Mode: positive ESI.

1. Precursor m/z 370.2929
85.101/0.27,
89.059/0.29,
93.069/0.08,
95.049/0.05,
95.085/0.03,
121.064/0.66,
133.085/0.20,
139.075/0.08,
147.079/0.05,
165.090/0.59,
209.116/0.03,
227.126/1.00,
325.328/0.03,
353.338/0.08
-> Ion C21H40NO4+, likely [M+NH4]+ of C21H36O4; structure open. Likely class: Phenol ethers. Elutes at 693 s.
Chance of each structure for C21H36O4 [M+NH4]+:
- CCCCCCC(C)(C)c1ccc(OCCOCCOCCO)cc1 29%
- none of these 71%
Peak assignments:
- 85.101: C6H13+
- 93.069: C7H9+
- 95.049: C6H7O+
- 121.064: C8H9O+
- 139.075: C8H11O2+
- 147.079: C10H11O+
- 165.090: C10H13O2+
- 227.126: C12H19O4+

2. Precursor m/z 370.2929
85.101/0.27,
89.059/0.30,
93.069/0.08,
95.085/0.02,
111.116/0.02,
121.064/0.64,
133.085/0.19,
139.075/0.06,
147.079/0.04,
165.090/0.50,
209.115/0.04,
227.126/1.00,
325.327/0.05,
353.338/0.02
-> Ion C21H40NO4+, likely [M+NH4]+ of C21H36O4; structure open. Likely class: Phenol ethers. Elutes at 708 s.
Chance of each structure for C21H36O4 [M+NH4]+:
- CCCCCCC(C)(C)c1ccc(OCCOCCOCCO)cc1 29%
- none of these 71%
Peak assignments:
- 85.101: C6H13+
- 93.069: C7H9+
- 121.064: C8H9O+
- 139.075: C8H11O2+
- 147.079: C10H11O+
- 165.090: C10H13O2+
- 227.126: C12H19O4+

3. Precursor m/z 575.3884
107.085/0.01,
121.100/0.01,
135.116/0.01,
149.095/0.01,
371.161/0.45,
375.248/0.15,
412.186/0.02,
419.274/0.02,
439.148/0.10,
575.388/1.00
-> Not annotated. Elutes at 690 s.

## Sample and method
Source given for the study: environmental samples
Mass spectrometer: Q Exactive
Preparation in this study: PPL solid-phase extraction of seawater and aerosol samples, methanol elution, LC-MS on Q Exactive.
Time: bloom 3
Extract: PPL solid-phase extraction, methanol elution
Project: IIN - MART2018 Sea Spray Aerosol
